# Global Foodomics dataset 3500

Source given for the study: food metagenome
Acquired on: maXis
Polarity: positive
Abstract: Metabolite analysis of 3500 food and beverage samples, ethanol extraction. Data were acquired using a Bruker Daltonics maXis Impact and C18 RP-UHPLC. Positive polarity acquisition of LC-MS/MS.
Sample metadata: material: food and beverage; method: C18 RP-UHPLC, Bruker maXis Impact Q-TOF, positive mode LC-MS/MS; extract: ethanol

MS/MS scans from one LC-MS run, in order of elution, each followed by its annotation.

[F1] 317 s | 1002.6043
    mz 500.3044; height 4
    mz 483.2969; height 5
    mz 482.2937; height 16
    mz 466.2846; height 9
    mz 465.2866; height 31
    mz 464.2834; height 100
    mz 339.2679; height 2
No annotation.

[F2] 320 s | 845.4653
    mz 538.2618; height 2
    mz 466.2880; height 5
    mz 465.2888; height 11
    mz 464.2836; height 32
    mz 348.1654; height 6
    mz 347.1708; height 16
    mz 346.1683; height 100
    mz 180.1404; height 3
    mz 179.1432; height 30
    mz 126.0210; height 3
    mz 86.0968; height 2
Unassigned.

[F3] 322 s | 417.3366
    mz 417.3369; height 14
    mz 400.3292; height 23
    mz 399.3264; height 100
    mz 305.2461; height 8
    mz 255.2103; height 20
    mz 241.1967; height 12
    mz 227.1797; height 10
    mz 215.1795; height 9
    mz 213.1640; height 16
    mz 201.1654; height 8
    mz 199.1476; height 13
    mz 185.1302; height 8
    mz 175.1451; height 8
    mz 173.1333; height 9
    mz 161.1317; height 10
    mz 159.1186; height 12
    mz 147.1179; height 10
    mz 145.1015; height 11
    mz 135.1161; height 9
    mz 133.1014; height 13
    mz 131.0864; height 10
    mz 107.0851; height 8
Ion formula C27H45O3+; adduct and structure open. Class: Steroids and steroid derivatives.
Peaks: 107.0851 C8H11+; 133.1014 C10H13+; 135.1161 C10H15+; 145.1015 C11H13+; 161.1317 C12H17+; 199.1476 C15H19+; 213.1640 C16H21+; 215.1795 C16H23+; 227.1797 C17H23+ (loss of C10H22O3); 255.2103 C19H27+ (loss of C8H18O3); 305.2461 C20H33O2+ (loss of C7H12O); 399.3264 C27H43O2+ (loss of H2O); 417.3369 C27H45O3+ precursor

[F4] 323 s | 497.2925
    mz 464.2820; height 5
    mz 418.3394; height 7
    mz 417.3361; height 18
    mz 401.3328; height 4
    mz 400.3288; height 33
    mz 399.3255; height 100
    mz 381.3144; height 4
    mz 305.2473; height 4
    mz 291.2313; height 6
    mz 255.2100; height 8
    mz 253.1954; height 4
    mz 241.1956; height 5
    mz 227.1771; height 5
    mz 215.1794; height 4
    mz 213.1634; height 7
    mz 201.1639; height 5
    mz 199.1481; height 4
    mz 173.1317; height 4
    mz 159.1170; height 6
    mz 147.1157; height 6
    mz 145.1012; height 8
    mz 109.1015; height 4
Ion formula C27H45O6S+; adduct and structure open. Class: Steroids and steroid derivatives.
Peaks: 145.1012 C11H13+; 147.1157 C11H15+; 159.1170 C12H15+; 173.1317 C13H17+; 201.1639 C15H21+; 213.1634 C16H21+; 215.1794 C16H23+; 241.1956 C18H25+; 255.2100 C19H27+; 291.2313 C19H31O2+; 305.2473 C20H33O2+ (loss of C7H12O4S); 399.3255 C27H43O2+ (loss of H2O4S); 417.3361 C27H45O3+ (loss of SO3)

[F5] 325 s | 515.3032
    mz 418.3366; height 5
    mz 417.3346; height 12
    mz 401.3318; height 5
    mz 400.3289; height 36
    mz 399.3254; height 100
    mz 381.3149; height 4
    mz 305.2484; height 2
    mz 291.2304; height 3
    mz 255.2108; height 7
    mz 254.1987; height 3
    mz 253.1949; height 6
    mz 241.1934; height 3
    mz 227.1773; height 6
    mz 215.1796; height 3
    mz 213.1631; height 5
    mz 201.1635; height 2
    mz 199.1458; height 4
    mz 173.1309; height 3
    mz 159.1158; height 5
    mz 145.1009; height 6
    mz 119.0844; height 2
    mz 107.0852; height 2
CARP toxin, C27H48O8S, [M+H-H2O]+, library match (level 2). SMILES CC(CCCC(CO)COS(=O)(=O)O)C1CCC2C3C(O)CC4CC(O)CCC4(C)C3CC(O)C12C Alternative with the same formula: CC(CCCC(C)(O)COS(=O)(=O)O)C1CCC2C3C(O)CC4CC(O)CCC4(C)C3CC(O)C12C. (Steroids and steroid derivatives).
Peaks: 107.0852 C8H11+; 119.0844 C9H11+; 145.1009 C11H13+; 159.1158 C12H15+; 173.1309 C13H17+; 201.1635 C15H21+; 213.1631 C16H21+; 215.1796 C16H23+; 227.1773 C17H23+; 241.1934 C18H25+; 253.1949 C19H25+; 255.2108 C19H27+; 291.2304 C19H31O2+; 381.3149 C24H45OS+ (loss of C3H2O6); 399.3254 C24H47O2S+ (loss of C3O5); 417.3346 C27H45O3+ (loss of H2O4S)

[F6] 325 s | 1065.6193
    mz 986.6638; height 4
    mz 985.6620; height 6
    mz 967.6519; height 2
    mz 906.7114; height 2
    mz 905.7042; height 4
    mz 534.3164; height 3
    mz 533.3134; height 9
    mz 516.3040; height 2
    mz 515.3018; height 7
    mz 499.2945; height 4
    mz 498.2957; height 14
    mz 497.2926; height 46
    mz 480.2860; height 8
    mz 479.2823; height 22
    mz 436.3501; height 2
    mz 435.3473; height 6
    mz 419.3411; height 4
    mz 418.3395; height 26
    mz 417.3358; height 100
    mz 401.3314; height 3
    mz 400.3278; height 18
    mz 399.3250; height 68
Ion formula C54H97O16S2+; adduct and structure open. Class: Steroids and steroid derivatives.
Ranked candidates for C27H48O8S [2M+H]+: 5b-Cyprinol sulfate, CC(CCCC(CO)COS(=O)(=O)O)C1CCC2C3C(O)CC4CC(O)CCC4(C)C3CC(O)C12C 0.24; CC(CCCC(CO)COS(=O)(=O)O)C1CCC2C3C(O)CC4CC(O)CCC4(C)C3C(O)CC12C 0.07; CC(CCCC(C)(O)COS(=O)(=O)O)C1CCC2C3C(O)CC4CC(O)CCC4(C)C3CC(O)C12C 0.03; other 0.66
Peaks: 399.3250 C27H43O2+; 985.6620 C54H97O13S+ (loss of SO3)

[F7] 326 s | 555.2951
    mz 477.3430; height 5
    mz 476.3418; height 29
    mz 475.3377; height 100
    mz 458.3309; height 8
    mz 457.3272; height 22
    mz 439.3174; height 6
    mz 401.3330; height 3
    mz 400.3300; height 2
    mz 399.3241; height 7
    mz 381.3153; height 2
Ion C27H48NaO8S+, likely [M+Na]+ of C27H48O8S; structure open. Class: Steroids and steroid derivatives.
Peaks: 399.3241 C25H44NaO2+ (loss of C2H4O6S); 439.3174 C24H48NaO3S+ (loss of C3O5); 457.3272 C27H46NaO4+ (loss of H2O4S); 475.3377 C27H48NaO5+ (loss of SO3)

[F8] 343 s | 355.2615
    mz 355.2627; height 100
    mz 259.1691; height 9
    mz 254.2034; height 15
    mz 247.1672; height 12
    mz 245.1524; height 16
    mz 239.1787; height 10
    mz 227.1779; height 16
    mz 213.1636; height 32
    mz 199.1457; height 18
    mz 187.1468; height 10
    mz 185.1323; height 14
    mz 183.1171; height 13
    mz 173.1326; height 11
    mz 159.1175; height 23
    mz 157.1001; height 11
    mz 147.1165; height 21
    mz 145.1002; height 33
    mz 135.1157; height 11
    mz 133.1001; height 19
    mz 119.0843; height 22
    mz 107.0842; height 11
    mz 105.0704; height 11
Ion C24H35O2+, likely [M+H-2H2O]+ of C24H38O4; structure open. Class: Steroids and steroid derivatives.
Ranked candidates for C24H38O4 [M+H-2H2O]+: Apocholic acid, CC(CCC(=O)O)C1CCC2=C3CCC4CC(O)CCC4(C)C3CC(O)C21C 0.38; CC(CCC(=O)O)C1CCC2C3C(O)CC4CCC=CC4(C)C3CC(O)C12C 0.21; other 0.41
Peaks: 105.0704 C8H9+; 107.0842 C8H11+; 119.0843 C9H11+; 133.1001 C10H13+; 135.1157 C10H15+; 145.1002 C11H13+; 147.1165 C11H15+; 157.1001 C12H13+ (loss of C12H22O2); 173.1326 C13H17+ (loss of C11H18O2); 183.1171 C14H15+ (loss of C10H20O2); 185.1323 C14H17+ (loss of C10H18O2); 187.1468 C14H19+ (loss of C10H16O2); 213.1636 C16H21+ (loss of C8H14O2); 227.1779 C17H23+ (loss of C7H12O2); 239.1787 C18H23+ (loss of C6H12O2); 245.1524 C16H21O2+ (loss of C8H14); 247.1672 C16H23O2+ (loss of C8H12); 254.2034 C19H26+•; 259.1691 C17H23O2+ (loss of C7H12); 355.2627 C24H35O2+ precursor

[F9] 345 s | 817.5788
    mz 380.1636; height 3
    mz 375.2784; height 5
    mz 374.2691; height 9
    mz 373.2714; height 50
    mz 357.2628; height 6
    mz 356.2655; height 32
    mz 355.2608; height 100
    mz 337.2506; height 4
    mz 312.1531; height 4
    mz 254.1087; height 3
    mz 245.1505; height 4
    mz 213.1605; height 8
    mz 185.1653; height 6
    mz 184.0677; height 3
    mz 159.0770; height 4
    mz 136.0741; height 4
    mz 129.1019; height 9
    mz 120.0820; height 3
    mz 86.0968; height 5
Ion formula C48H81O10+; adduct and structure open. Class: Steroids and steroid derivatives.
Ranked candidates for C24H40O5 [2M+H]+: cholic acid, CC(CCC(=O)O)C1CCC2C3C(O)CC4CC(O)CCC4(C)C3CC(O)C12C 0.30; other 0.70
Peaks: 337.2506 C24H33O+; 355.2608 C24H35O2+; 373.2714 C24H37O3+

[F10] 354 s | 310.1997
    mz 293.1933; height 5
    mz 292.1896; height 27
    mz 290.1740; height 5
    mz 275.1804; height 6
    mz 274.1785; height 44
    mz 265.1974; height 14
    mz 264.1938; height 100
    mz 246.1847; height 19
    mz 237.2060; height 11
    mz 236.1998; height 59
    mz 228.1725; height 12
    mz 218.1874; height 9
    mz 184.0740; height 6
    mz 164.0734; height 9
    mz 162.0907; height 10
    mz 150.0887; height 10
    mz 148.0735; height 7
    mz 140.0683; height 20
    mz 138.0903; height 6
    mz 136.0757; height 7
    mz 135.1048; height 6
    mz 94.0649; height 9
Ion formula C17H28NO4+; adduct and structure open.
Peaks: 94.0649 C6H8N+; 136.0757 C8H10NO+ (loss of C9H18O3); 138.0903 C8H12NO+ (loss of C9H16O3); 162.0907 C10H12NO+ (loss of C7H16O3); 228.1725 C16H22N+ (loss of CH6O4); 236.1998 C15H26NO+ (loss of C2H2O3); 246.1847 C16H24NO+ (loss of CH2O2 + H2O); 264.1938 C16H26NO2+ (loss of CH2O2); 274.1785 C17H24NO2+ (loss of 2 H2O); 292.1896 C17H26NO3+ (loss of H2O)

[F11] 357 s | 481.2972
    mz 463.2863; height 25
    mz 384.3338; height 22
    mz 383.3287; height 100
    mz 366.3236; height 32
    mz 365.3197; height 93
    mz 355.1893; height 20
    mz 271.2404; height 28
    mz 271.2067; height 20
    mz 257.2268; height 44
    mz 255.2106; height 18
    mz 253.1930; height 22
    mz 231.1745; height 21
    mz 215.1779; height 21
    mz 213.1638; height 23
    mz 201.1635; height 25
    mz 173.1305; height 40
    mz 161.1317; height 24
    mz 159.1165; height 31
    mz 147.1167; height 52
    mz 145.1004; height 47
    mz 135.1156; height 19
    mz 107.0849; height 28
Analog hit: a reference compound | CC(CCC(CCO)OS(=O)(=O)O)C1CCC2C3C(O)CC4CC(O)CCC4(C)C3CC(O)C12C | [M+H-2H2O]+ | delta -1.9793 | +CH2 -O. That gives C27H45O5S+. The link is tentative.
Peaks: 107.0849 C8H11+; 135.1156 C10H15+; 145.1004 C11H13+; 147.1167 C11H15+; 159.1165 C12H15+; 161.1317 C12H17+; 201.1635 C15H21+; 213.1638 C16H21+; 215.1779 C16H23+; 231.1745 C16H23O+; 253.1930 C19H25+; 255.2106 C19H27+; 257.2268 C19H29+; 271.2067 C16H31OS+; 271.2404 C20H31+; 383.3287 C27H43O+ (loss of H2O4S)

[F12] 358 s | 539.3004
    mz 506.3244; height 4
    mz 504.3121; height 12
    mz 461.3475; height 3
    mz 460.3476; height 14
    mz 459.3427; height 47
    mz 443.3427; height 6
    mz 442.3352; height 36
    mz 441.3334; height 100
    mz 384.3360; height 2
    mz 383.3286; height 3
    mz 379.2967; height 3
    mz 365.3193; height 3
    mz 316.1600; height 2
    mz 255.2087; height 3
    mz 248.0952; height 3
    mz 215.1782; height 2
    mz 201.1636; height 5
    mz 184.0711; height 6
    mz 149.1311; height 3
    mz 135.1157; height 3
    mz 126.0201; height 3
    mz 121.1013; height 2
Ion C27H48NaO7S+, likely [M+Na]+ of C27H48O7S; structure open. Class: Steroids and steroid derivatives.
Peaks: 201.1636 C15H21+; 441.3334 C27H46NaO3+ (loss of H2O4S); 459.3427 C27H48NaO4+ (loss of SO3)

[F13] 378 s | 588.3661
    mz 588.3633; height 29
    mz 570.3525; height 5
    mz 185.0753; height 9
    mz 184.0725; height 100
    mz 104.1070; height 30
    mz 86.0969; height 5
Lipid PC 22:3 (C30H54NO8P, [M+H]+); chains and positions are not fixed.
Peaks: 86.0969 C5H12N+; 104.1070 C5H14NO+; 184.0725 C5H15NO4P+; 570.3525 C30H53NO7P+ (loss of H2O); 588.3633 C30H55NO8P+ precursor

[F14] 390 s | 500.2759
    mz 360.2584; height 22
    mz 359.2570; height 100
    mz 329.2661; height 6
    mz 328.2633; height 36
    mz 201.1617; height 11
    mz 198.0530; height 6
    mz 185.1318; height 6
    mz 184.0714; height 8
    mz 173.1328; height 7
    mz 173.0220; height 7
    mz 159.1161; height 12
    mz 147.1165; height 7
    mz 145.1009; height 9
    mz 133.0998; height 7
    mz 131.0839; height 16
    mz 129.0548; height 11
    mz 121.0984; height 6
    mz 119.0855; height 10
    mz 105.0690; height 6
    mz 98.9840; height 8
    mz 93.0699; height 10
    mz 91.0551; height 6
Ion formula C25H43NO7P+; adduct and structure open.
Peaks: 93.0699 C7H9+; 98.9840 H4O4P+; 105.0690 C8H9+; 119.0855 C9H11+; 129.0548 C6H9O3+; 133.0998 C10H13+; 145.1009 C11H13+; 147.1165 C11H15+; 159.1161 C12H15+; 173.1328 C13H17+; 185.1318 C14H17+; 198.0530 C5H13NO5P+; 328.2633 C22H34NO+ (loss of C3H9O6P); 359.2570 C23H35O3+ (loss of C2H8NO4P)

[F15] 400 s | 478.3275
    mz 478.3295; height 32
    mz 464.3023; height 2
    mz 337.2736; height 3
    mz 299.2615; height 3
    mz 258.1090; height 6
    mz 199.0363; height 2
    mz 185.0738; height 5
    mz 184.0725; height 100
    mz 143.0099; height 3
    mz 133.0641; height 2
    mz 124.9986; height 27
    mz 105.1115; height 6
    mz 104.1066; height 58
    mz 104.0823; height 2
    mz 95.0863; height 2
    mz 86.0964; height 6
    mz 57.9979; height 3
Ion formula C24H49NO6P+; adduct and structure open. Class: Glycerophospholipids.
Peaks: 86.0964 C5H12N+; 104.1066 C5H14NO+; 124.9986 C2H6O4P+; 184.0725 C5H15NO4P+; 258.1090 C8H21NO6P+; 478.3295 C24H49NO6P+ precursor

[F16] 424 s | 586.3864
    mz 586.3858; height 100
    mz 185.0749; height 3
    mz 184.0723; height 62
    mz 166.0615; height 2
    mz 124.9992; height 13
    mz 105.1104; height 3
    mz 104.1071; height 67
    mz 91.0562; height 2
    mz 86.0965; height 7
Lipid: LPC 23:4 (C31H56NO7P, [M+H]+). The chain is known only by its carbons and double bonds.
Peaks: 86.0965 C5H12N+; 104.1071 C5H14NO+; 124.9992 C2H6O4P+; 184.0723 C5H15NO4P+; 586.3858 C31H57NO7P+ precursor

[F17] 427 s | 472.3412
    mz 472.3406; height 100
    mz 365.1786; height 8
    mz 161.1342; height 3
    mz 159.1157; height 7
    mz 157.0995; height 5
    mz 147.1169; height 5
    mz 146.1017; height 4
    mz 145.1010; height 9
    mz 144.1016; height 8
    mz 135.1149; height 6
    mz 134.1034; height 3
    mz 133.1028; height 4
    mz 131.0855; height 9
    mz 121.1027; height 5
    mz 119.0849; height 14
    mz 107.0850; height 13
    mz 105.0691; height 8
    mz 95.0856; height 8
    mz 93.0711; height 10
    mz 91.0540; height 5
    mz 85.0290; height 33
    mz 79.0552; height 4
Ion formula C29H46NO4+; adduct and structure open.
Peaks: 85.0290 C4H5O2+; 91.0540 C7H7+; 95.0856 C7H11+; 105.0691 C8H9+; 107.0850 C8H11+; 119.0849 C9H11+; 131.0855 C10H11+; 144.1016 C7H14NO2+; 145.1010 C11H13+; 147.1169 C11H15+; 159.1157 C12H15+; 472.3406 C29H46NO4+ precursor

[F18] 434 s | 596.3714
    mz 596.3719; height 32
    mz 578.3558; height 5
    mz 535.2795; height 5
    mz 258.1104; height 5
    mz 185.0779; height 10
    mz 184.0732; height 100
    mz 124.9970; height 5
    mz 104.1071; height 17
[M+H]+ of LPC 24:6, C32H54NO7P (rule-based lipid annotation). Double-bond position and branching are not determined.
Peaks: 104.1071 C5H14NO+; 184.0732 C5H15NO4P+; 578.3558 C32H53NO6P+ (loss of H2O); 596.3719 C32H55NO7P+ precursor

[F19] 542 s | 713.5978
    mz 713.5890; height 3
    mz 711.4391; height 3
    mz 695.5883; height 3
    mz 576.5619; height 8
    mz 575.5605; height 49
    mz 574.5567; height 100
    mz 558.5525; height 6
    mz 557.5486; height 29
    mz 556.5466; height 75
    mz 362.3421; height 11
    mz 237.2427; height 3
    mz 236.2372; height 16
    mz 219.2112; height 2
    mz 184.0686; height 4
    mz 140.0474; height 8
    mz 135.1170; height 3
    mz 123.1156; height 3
Unassigned.

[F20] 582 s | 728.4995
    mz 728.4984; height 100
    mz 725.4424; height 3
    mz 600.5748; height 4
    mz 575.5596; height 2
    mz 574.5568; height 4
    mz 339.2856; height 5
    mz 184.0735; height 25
Not annotated.

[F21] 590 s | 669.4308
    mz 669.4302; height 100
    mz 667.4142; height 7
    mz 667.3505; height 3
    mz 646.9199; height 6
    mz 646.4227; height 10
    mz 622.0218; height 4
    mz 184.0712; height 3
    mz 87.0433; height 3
Not annotated.

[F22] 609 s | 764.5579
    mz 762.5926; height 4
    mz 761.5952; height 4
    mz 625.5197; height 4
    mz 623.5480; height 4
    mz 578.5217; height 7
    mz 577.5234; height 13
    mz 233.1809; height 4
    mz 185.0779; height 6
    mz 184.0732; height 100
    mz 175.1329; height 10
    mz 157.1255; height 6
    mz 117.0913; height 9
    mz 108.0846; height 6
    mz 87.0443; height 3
Level 3: PC O-36:6 | C44H78NO7P | [M+H]+.
Peaks: 117.0913 C6H13O2+; 175.1329 C9H19O3+; 184.0732 C5H15NO4P+; 577.5234 C40H67NO+•; 578.5217 C33H73NO4P+ (loss of C11H6O3)

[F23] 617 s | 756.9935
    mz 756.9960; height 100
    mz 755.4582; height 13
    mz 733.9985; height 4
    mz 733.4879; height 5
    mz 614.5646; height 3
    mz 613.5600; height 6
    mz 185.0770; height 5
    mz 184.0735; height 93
No annotation.

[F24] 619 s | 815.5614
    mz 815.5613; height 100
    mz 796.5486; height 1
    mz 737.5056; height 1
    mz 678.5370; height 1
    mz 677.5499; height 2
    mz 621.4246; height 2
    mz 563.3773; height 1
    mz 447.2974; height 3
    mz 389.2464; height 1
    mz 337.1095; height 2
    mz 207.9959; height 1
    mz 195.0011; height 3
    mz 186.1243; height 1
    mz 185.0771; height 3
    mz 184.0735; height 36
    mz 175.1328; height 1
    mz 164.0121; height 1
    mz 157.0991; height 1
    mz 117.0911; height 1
No confident match or formula.

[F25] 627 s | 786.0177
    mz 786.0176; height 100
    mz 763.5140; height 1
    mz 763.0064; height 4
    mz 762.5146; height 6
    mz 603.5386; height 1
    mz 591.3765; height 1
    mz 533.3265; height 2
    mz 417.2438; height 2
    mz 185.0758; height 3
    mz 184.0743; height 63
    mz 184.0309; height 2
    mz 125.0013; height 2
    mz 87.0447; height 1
Not annotated.

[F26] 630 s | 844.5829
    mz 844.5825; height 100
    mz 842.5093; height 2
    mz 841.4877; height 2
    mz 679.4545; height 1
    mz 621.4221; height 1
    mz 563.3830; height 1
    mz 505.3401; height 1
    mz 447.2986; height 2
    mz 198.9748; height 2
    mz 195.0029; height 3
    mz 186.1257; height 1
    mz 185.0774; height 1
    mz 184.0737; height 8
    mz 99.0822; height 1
Tentative composition C49H83NO8P+. Class: Glycerophospholipids.
Peaks: 184.0737 C5H15NO4P+; 447.2986 C27H44O3P+; 505.3401 C30H50O4P+; 563.3830 C33H56O5P+; 844.5825 C49H83NO8P+ precursor
